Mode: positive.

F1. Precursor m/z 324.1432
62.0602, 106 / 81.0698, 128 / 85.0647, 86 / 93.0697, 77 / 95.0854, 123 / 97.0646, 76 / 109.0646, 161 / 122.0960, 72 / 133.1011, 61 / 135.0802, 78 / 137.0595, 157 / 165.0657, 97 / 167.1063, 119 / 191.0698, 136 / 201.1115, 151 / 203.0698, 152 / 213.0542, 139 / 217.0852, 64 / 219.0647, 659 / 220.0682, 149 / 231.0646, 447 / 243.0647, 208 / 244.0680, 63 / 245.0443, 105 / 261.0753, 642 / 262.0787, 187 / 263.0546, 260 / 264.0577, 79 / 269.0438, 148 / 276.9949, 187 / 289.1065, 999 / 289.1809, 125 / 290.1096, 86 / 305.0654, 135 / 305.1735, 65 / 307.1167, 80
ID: C16H22NO6+; most likely C16H18O6 as [M+NH4]+. No structure assigned. (p = 0.94). Observed at 3.6 min.
Fragment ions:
m/z 81.0698 C6H9+
m/z 85.0647 C5H9O+
m/z 93.0697 C7H9+
m/z 95.0854 C7H11+
m/z 97.0646 C6H9O+
m/z 109.0646 C7H9O+
m/z 133.1011 C10H13+
m/z 135.0802 C9H11O+
m/z 137.0595 C8H9O2+
m/z 167.1063 C10H15O2+
m/z 191.0698 C11H11O3+
m/z 201.1115 C10H17O4+
m/z 203.0698 C12H11O3+
m/z 213.0542 C13H9O3+
m/z 217.0852 C13H13O3+
m/z 219.0647 C12H11O4+
m/z 231.0646 C13H11O4+
m/z 243.0647 C14H11O4+
m/z 261.0753 C14H13O5+
m/z 289.1065 C16H17O5+
m/z 307.1167 C16H19O6+

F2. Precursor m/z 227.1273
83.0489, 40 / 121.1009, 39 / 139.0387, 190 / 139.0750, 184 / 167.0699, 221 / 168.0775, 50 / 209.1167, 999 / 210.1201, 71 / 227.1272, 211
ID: Ion formula C12H19O4+; adduct and structure open. Likely class: Pyrans. (p = 1.00). Observed at 3.6 min.
Fragment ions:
m/z 139.0387 C7H7O3+
m/z 139.0750 C8H11O2+
m/z 167.0699 C9H11O3+
m/z 209.1167 C12H17O3+
m/z 227.1272 C12H19O4+ (precursor)

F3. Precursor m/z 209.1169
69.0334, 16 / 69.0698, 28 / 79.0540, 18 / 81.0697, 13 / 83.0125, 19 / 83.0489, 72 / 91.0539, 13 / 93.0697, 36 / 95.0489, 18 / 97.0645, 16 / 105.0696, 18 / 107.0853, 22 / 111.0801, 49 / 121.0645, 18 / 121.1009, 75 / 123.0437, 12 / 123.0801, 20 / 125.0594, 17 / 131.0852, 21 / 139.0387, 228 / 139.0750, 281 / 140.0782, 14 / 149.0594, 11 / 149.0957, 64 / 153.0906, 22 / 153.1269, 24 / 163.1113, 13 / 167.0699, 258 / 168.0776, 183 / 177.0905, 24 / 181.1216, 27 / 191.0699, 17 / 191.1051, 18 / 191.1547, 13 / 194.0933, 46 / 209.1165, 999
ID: Ion formula C12H17O3+; adduct and structure open. Likely class: Pyrans. (p = 1.00). Observed at 3.6 min.
Fragment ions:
m/z 69.0334 C4H5O+
m/z 69.0698 C5H9+
m/z 79.0540 C6H7+
m/z 81.0697 C6H9+
m/z 83.0125 C4H3O2+
m/z 83.0489 C5H7O+
m/z 91.0539 C7H7+
m/z 93.0697 C7H9+
m/z 95.0489 C6H7O+
m/z 97.0645 C6H9O+
m/z 105.0696 C8H9+
m/z 107.0853 C8H11+
m/z 111.0801 C7H11O+
m/z 121.0645 C8H9O+
m/z 123.0437 C7H7O2+
m/z 123.0801 C8H11O+
m/z 125.0594 C7H9O2+
m/z 131.0852 C10H11+
m/z 139.0387 C7H7O3+
m/z 139.0750 C8H11O2+
m/z 149.0594 C9H9O2+
m/z 149.0957 C10H13O+
m/z 153.0906 C9H13O2+
m/z 153.1269 C10H17O+
m/z 163.1113 C11H15O+
m/z 167.0699 C9H11O3+
m/z 168.0776 C9H12O3+•
m/z 177.0905 C11H13O2+
m/z 181.1216 C11H17O2+
m/z 194.0933 C11H14O3+•
m/z 209.1165 C12H17O3+ (precursor)

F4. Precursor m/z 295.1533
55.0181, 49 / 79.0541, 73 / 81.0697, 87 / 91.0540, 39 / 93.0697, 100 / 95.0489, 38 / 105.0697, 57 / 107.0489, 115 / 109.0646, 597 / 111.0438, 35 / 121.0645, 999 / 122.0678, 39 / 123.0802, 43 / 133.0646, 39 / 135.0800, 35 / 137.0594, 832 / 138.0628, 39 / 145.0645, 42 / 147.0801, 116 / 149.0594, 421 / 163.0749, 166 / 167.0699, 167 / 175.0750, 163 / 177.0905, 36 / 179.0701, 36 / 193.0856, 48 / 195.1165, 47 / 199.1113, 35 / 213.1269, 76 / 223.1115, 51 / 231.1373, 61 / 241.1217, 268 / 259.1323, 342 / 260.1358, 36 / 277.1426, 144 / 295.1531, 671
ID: C16H23O5+; most likely C16H22O5 as [M+H]+. No structure assigned. (p = 0.95). Observed at 3.6 min.
Fragment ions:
m/z 55.0181 C3H3O+
m/z 79.0541 C6H7+
m/z 81.0697 C6H9+
m/z 93.0697 C7H9+
m/z 105.0697 C8H9+
m/z 107.0489 C7H7O+
m/z 109.0646 C7H9O+
m/z 121.0645 C8H9O+
m/z 123.0802 C8H11O+
m/z 137.0594 C8H9O2+
m/z 145.0645 C10H9O+
m/z 147.0801 C10H11O+
m/z 149.0594 C9H9O2+
m/z 163.0749 C10H11O2+
m/z 167.0699 C9H11O3+
m/z 175.0750 C11H11O2+
m/z 193.0856 C11H13O3+
m/z 195.1165 C15H15+
m/z 213.1269 C15H17O+
m/z 223.1115 C16H15O+
m/z 231.1373 C15H19O2+
m/z 241.1217 C16H17O2+
m/z 259.1323 C16H19O3+
m/z 277.1426 C16H21O4+
m/z 295.1531 C16H23O5+ (precursor)

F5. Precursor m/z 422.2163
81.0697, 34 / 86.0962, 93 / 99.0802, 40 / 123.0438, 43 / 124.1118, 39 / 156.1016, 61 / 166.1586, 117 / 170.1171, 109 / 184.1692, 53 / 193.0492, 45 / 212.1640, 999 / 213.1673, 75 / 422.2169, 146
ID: Ion formula C22H32NO7+; adduct and structure open. Likely class: Carboxylic acids and derivatives. (p = 0.95). Observed at 3.6 min.
Ranked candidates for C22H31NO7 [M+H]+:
CCC(C)C(NC1CCCC(C)OC(=O)Cc2cc(O)cc(O)c2C(=O)C1)C(=O)O (in silico) 0.06
CC(C)CC(NC1CCCC(C)OC(=O)Cc2cc(O)cc(O)c2C(=O)C1)C(=O)O (in silico) 0.04
not listed 0.90
Fragment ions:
m/z 86.0962 C5H12N+
m/z 99.0802 C6H11O+
m/z 123.0438 C7H7O2+
m/z 156.1016 C8H14NO2+
m/z 166.1586 C11H20N+
m/z 170.1171 C9H16NO2+
m/z 184.1692 C11H22NO+
m/z 193.0492 C10H9O4+
m/z 212.1640 C12H22NO2+
m/z 422.2169 C22H32NO7+ (precursor)

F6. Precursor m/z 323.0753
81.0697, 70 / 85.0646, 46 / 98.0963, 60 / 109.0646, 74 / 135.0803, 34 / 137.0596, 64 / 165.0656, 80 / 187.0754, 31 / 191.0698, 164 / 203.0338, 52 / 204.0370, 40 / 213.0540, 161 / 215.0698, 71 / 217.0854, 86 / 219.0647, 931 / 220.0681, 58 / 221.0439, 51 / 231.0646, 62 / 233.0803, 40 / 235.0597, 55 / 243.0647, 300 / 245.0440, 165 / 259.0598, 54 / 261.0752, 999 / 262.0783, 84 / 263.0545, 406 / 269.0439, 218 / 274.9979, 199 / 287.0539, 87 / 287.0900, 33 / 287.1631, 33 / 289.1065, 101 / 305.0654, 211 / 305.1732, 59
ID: C15H15O8+; most likely C15H14O8 as [M+H]+. No structure assigned. (p = 0.97). Observed at 3.6 min.
Ranked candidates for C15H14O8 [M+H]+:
COc1cc(O)c(C(=O)O)c(C2=CC(=O)OC2(C)CC(=O)O)c1 0.32
COc1cc(O)c2c(c1)C1(CC(=O)O)OC(=O)CC1(C)OC2=O 0.08
COc1cc(O)c2c(c1)C(=CC(=O)O)C(C)(CC(=O)O)OC2=O 0.06
not listed 0.54
Fragment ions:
m/z 81.0697 C6H9+
m/z 85.0646 C5H9O+
m/z 109.0646 C7H9O+
m/z 137.0596 C8H9O2+
m/z 191.0698 C11H11O3+
m/z 203.0338 C11H7O4+
m/z 213.0540 C13H9O3+
m/z 215.0698 C13H11O3+
m/z 217.0854 C13H13O3+
m/z 219.0647 C12H11O4+
m/z 221.0439 C11H9O5+
m/z 231.0646 C13H11O4+
m/z 233.0803 C13H13O4+
m/z 235.0597 C12H11O5+
m/z 243.0647 C14H11O4+
m/z 245.0440 C13H9O5+
m/z 259.0598 C14H11O5+
m/z 261.0752 C14H13O5+
m/z 263.0545 C13H11O6+
m/z 269.0439 C15H9O5+
m/z 287.0539 C15H11O6+
m/z 305.0654 C15H13O7+

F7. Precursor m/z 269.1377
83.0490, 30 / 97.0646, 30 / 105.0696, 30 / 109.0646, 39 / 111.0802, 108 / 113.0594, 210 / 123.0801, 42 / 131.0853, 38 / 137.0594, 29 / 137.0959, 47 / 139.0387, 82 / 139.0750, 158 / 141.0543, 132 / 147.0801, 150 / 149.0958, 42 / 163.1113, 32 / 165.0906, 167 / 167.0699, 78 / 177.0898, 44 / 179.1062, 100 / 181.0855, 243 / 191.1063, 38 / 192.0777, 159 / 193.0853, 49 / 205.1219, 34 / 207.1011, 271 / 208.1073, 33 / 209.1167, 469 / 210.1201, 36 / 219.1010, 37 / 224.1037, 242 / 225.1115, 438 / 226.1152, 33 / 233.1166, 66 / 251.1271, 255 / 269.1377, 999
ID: Ion formula C14H21O5+; adduct and structure open. (p = 1.00). Observed at 3.6 min.
Fragment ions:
m/z 83.0490 C5H7O+
m/z 97.0646 C6H9O+
m/z 105.0696 C8H9+
m/z 109.0646 C7H9O+
m/z 111.0802 C7H11O+
m/z 113.0594 C6H9O2+
m/z 123.0801 C8H11O+
m/z 131.0853 C10H11+
m/z 137.0594 C8H9O2+
m/z 137.0959 C9H13O+
m/z 139.0387 C7H7O3+
m/z 139.0750 C8H11O2+
m/z 141.0543 C7H9O3+
m/z 147.0801 C10H11O+
m/z 149.0958 C10H13O+
m/z 163.1113 C11H15O+
m/z 165.0906 C10H13O2+
m/z 167.0699 C9H11O3+
m/z 177.0898 C11H13O2+
m/z 179.1062 C11H15O2+
m/z 181.0855 C10H13O3+
m/z 191.1063 C12H15O2+
m/z 192.0777 C11H12O3+•
m/z 193.0853 C11H13O3+
m/z 205.1219 C13H17O2+
m/z 207.1011 C12H15O3+
m/z 209.1167 C12H17O3+
m/z 219.1010 C13H15O3+
m/z 224.1037 C12H16O4+•
m/z 225.1115 C12H17O4+
m/z 233.1166 C14H17O3+
m/z 251.1271 C14H19O4+
m/z 269.1377 C14H21O5+ (precursor)

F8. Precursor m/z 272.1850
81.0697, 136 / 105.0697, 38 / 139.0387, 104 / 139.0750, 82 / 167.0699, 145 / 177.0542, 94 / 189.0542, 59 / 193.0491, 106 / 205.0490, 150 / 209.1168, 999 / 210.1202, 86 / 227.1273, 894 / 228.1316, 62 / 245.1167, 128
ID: C14H26NO4+; most likely C14H22O4 as [M+NH4]+. No structure assigned. (p = 0.92). Observed at 3.6 min.
Fragment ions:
m/z 81.0697 C6H9+
m/z 139.0387 C7H7O3+
m/z 139.0750 C8H11O2+
m/z 209.1168 C12H17O3+
m/z 227.1273 C12H19O4+

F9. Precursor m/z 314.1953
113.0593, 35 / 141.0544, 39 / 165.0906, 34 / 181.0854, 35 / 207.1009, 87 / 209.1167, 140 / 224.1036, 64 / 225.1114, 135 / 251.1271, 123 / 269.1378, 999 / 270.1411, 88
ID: Ion formula C16H28NO5+; adduct and structure open. (p = 0.96). Observed at 3.6 min.
Fragment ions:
m/z 209.1167 C12H17O3+
m/z 225.1114 C12H17O4+
m/z 251.1271 C14H19O4+
m/z 269.1378 C14H21O5+

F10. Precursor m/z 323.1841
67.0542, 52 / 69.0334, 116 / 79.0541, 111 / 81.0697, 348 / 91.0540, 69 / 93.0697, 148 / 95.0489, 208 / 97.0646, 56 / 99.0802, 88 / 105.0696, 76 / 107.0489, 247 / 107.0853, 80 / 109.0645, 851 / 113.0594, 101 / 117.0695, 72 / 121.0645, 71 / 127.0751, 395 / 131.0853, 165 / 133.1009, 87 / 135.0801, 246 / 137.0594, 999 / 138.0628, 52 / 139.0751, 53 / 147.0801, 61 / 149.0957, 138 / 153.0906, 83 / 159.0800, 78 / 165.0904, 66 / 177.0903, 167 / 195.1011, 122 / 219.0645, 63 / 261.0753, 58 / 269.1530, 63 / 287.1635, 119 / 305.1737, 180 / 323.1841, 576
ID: Ion formula C18H27O5+; adduct and structure open. (p = 0.99). Observed at 3.6 min.
Fragment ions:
m/z 67.0542 C5H7+
m/z 69.0334 C4H5O+
m/z 79.0541 C6H7+
m/z 81.0697 C6H9+
m/z 91.0540 C7H7+
m/z 93.0697 C7H9+
m/z 95.0489 C6H7O+
m/z 97.0646 C6H9O+
m/z 99.0802 C6H11O+
m/z 105.0696 C8H9+
m/z 107.0489 C7H7O+
m/z 107.0853 C8H11+
m/z 109.0645 C7H9O+
m/z 113.0594 C6H9O2+
m/z 117.0695 C9H9+
m/z 121.0645 C8H9O+
m/z 127.0751 C7H11O2+
m/z 131.0853 C10H11+
m/z 133.1009 C10H13+
m/z 135.0801 C9H11O+
m/z 137.0594 C8H9O2+
m/z 139.0751 C8H11O2+
m/z 147.0801 C10H11O+
m/z 149.0957 C10H13O+
m/z 153.0906 C9H13O2+
m/z 159.0800 C11H11O+
m/z 165.0904 C10H13O2+
m/z 177.0903 C11H13O2+
m/z 195.1011 C11H15O3+
m/z 269.1530 C18H21O2+
m/z 287.1635 C18H23O3+
m/z 305.1737 C18H25O4+
m/z 323.1841 C18H27O5+ (precursor)

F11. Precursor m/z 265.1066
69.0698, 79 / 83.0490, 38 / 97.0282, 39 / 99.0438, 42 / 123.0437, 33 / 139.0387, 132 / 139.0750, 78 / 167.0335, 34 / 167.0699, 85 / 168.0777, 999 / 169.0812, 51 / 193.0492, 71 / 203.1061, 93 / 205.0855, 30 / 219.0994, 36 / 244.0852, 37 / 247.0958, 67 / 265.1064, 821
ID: Ion formula C14H17O5+; adduct and structure open. Likely class: Pyrans. (p = 0.99). Observed at 3.6 min.
Fragment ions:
m/z 69.0698 C5H9+
m/z 99.0438 C5H7O2+
m/z 139.0387 C7H7O3+
m/z 139.0750 C8H11O2+
m/z 167.0699 C9H11O3+
m/z 168.0777 C9H12O3+•
m/z 193.0492 C10H9O4+
m/z 203.1061 C13H15O2+
m/z 247.0958 C14H15O4+
m/z 265.1064 C14H17O5+ (precursor)

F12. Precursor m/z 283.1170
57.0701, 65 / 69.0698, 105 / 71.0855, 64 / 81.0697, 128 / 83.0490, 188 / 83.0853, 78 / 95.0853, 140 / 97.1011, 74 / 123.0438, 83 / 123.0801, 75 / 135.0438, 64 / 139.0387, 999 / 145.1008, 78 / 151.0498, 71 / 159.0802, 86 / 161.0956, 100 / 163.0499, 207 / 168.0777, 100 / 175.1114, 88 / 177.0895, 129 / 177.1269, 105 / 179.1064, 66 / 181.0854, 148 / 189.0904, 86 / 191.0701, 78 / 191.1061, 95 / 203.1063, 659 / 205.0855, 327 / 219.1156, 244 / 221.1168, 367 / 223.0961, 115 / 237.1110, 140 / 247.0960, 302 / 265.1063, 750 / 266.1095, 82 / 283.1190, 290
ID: C14H19O6+; most likely C14H18O6 as [M+H]+. No structure assigned. (p = 0.97). Observed at 3.7 min.
Fragment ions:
m/z 57.0701 C4H9+
m/z 69.0698 C5H9+
m/z 71.0855 C5H11+
m/z 81.0697 C6H9+
m/z 83.0490 C5H7O+
m/z 83.0853 C6H11+
m/z 95.0853 C7H11+
m/z 97.1011 C7H13+
m/z 123.0438 C7H7O2+
m/z 123.0801 C8H11O+
m/z 135.0438 C8H7O2+
m/z 139.0387 C7H7O3+
m/z 145.1008 C11H13+
m/z 159.0802 C11H11O+
m/z 161.0956 C11H13O+
m/z 175.1114 C12H15O+
m/z 177.1269 C12H17O+
m/z 179.1064 C11H15O2+
m/z 181.0854 C10H13O3+
m/z 189.0904 C12H13O2+
m/z 191.0701 C11H11O3+
m/z 191.1061 C12H15O2+
m/z 203.1063 C13H15O2+
m/z 205.0855 C12H13O3+
m/z 221.1168 C13H17O3+
m/z 223.0961 C12H15O4+
m/z 237.1110 C13H17O4+
m/z 247.0960 C14H15O4+
m/z 265.1063 C14H17O5+
m/z 283.1190 C14H19O6+ (precursor)

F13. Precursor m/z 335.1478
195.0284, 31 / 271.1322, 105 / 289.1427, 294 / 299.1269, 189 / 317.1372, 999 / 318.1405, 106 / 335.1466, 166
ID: C18H23O6+; most likely C18H22O6 as [M+H]+. No structure assigned. (p = 0.91). Observed at 3.7 min.
Ranked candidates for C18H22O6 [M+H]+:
6'-hydroxypestalotiopsone C, CC(O)CCCCCc1cc(=O)c2c(CC(=O)O)cc(O)cc2o1 0.19
Monocillin V, CC1CC2OC2CCCCC(=O)Cc2cc(O)cc(O)c2C(=O)O1 0.05
not listed 0.76
Fragment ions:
m/z 271.1322 C17H19O3+
m/z 289.1427 C17H21O4+
m/z 299.1269 C18H19O4+
m/z 317.1372 C18H21O5+
m/z 335.1466 C18H23O6+ (precursor)

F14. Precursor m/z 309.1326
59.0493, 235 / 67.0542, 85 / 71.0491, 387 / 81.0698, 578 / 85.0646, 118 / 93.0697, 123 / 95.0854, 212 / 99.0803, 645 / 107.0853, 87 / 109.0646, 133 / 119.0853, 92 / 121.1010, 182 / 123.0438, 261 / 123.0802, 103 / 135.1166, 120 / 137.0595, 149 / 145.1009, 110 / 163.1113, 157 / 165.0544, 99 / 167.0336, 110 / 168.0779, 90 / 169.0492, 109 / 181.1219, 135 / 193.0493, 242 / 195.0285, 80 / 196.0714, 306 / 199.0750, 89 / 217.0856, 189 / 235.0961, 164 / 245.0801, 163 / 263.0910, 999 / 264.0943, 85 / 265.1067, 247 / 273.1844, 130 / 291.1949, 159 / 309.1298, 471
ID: C16H21O6+; most likely C16H20O6 as [M+H]+. No structure assigned. (p = 0.87). Observed at 3.7 min.
Ranked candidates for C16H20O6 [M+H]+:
11-Hydroxycurvularin, CC1CCCC(O)CC(=O)c2c(O)cc(O)cc2CC(=O)O1 0.25
CCOC1CC(=O)c2c(O)cc(O)cc2CC(=O)OC(C)C1 (in silico) 0.09
Curvulone C, CC1CCCC(CC(=O)c2c(O)cc(O)cc2CC(=O)O)O1 0.08
Corynechromone B, CCOC(=O)Cc1cc(O)cc2c1C(=O)CC(CC(C)O)O2 0.03
not listed 0.55
Fragment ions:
m/z 59.0493 C3H7O+
m/z 67.0542 C5H7+
m/z 71.0491 C4H7O+
m/z 81.0698 C6H9+
m/z 85.0646 C5H9O+
m/z 93.0697 C7H9+
m/z 95.0854 C7H11+
m/z 99.0803 C6H11O+
m/z 107.0853 C8H11+
m/z 109.0646 C7H9O+
m/z 119.0853 C9H11+
m/z 123.0438 C7H7O2+
m/z 123.0802 C8H11O+
m/z 135.1166 C10H15+
m/z 137.0595 C8H9O2+
m/z 145.1009 C11H13+
m/z 163.1113 C11H15O+
m/z 165.0544 C9H9O3+
m/z 167.0336 C8H7O4+
m/z 169.0492 C8H9O4+
m/z 181.1219 C11H17O2+
m/z 193.0493 C10H9O4+
m/z 195.0285 C9H7O5+
m/z 199.0750 C13H11O2+
m/z 217.0856 C13H13O3+
m/z 235.0961 C13H15O4+
m/z 245.0801 C14H13O4+
m/z 263.0910 C14H15O5+
m/z 265.1067 C14H17O5+
m/z 309.1298 C16H21O6+ (precursor)

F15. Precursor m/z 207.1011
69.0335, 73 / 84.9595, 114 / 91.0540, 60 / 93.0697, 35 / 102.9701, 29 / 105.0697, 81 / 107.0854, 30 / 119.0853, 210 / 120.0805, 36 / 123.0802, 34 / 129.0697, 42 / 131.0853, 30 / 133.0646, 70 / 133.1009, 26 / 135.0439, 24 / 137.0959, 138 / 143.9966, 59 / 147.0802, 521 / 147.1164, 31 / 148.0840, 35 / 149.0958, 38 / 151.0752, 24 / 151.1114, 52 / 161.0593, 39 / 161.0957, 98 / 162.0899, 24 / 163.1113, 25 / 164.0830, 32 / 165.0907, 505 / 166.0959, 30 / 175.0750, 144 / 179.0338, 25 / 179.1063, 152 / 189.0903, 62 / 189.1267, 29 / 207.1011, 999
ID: Ion formula C12H15O3+; adduct and structure open. (p = 0.99). Observed at 3.7 min.
Fragment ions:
m/z 69.0335 C4H5O+
m/z 91.0540 C7H7+
m/z 93.0697 C7H9+
m/z 105.0697 C8H9+
m/z 107.0854 C8H11+
m/z 119.0853 C9H11+
m/z 123.0802 C8H11O+
m/z 129.0697 C10H9+
m/z 131.0853 C10H11+
m/z 133.0646 C9H9O+
m/z 133.1009 C10H13+
m/z 135.0439 C8H7O2+
m/z 137.0959 C9H13O+
m/z 147.0802 C10H11O+
m/z 149.0958 C10H13O+
m/z 151.0752 C9H11O2+
m/z 151.1114 C10H15O+
m/z 161.0593 C10H9O2+
m/z 161.0957 C11H13O+
m/z 163.1113 C11H15O+
m/z 165.0907 C10H13O2+
m/z 175.0750 C11H11O2+
m/z 179.1063 C11H15O2+
m/z 189.0903 C12H13O2+
m/z 207.1011 C12H15O3+ (precursor)

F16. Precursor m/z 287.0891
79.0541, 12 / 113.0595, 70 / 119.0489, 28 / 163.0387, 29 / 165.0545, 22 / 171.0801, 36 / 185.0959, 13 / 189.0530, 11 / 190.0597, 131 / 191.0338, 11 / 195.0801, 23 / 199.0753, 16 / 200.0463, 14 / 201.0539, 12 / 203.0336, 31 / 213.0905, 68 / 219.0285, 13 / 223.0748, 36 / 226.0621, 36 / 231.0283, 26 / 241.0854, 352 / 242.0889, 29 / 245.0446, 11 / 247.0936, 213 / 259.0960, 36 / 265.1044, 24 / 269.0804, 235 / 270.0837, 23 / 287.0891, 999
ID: Unknown. Observed at 3.7 min.

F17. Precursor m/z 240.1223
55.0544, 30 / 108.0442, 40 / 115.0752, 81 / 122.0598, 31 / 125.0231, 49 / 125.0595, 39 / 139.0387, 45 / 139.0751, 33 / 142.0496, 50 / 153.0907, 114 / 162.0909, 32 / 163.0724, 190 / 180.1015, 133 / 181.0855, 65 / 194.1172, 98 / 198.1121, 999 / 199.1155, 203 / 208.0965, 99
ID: C12H18NO4+; most likely C12H17NO4 as [M+H]+. No structure assigned. (p = 0.96). Observed at 3.7 min.
Fragment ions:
m/z 108.0442 C6H6NO+
m/z 115.0752 C6H11O2+
m/z 125.0231 C6H5O3+
m/z 139.0387 C7H7O3+
m/z 142.0496 C6H8NO3+
m/z 153.0907 C9H13O2+
m/z 180.1015 C10H14NO2+
m/z 181.0855 C10H13O3+
m/z 194.1172 C11H16NO2+
m/z 198.1121 C10H16NO3+
m/z 208.0965 C11H14NO3+

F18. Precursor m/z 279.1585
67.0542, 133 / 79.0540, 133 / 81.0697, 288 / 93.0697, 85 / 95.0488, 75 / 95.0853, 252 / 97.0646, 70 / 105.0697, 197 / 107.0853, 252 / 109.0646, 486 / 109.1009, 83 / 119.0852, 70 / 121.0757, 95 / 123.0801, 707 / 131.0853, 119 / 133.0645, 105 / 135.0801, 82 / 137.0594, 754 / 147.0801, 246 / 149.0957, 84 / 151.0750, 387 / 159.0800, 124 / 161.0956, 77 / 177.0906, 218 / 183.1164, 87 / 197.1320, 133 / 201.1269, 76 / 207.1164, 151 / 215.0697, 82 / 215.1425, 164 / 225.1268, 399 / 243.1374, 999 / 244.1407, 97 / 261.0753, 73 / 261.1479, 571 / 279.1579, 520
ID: Ion formula C16H23O4+; adduct and structure open. (p = 1.00). Observed at 3.8 min.
Fragment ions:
m/z 67.0542 C5H7+
m/z 79.0540 C6H7+
m/z 81.0697 C6H9+
m/z 93.0697 C7H9+
m/z 95.0488 C6H7O+
m/z 95.0853 C7H11+
m/z 97.0646 C6H9O+
m/z 105.0697 C8H9+
m/z 107.0853 C8H11+
m/z 109.0646 C7H9O+
m/z 109.1009 C8H13+
m/z 119.0852 C9H11+
m/z 123.0801 C8H11O+
m/z 131.0853 C10H11+
m/z 133.0645 C9H9O+
m/z 135.0801 C9H11O+
m/z 137.0594 C8H9O2+
m/z 147.0801 C10H11O+
m/z 149.0957 C10H13O+
m/z 151.0750 C9H11O2+
m/z 159.0800 C11H11O+
m/z 161.0956 C11H13O+
m/z 177.0906 C11H13O2+
m/z 183.1164 C14H15+
m/z 197.1320 C15H17+
m/z 201.1269 C14H17O+
m/z 207.1164 C16H15+
m/z 215.1425 C15H19O+
m/z 225.1268 C16H17O+
m/z 243.1374 C16H19O2+
m/z 261.1479 C16H21O3+
m/z 279.1579 C16H23O4+ (precursor)

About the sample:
Species: Alternaria
Acquired on: Q Exactive
Sample: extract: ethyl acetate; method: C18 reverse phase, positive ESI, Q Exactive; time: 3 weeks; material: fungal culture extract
Data set: Chemical and Genetic Fungal Diversity
Keywords: LCMS, ALTERNARIA
Accession: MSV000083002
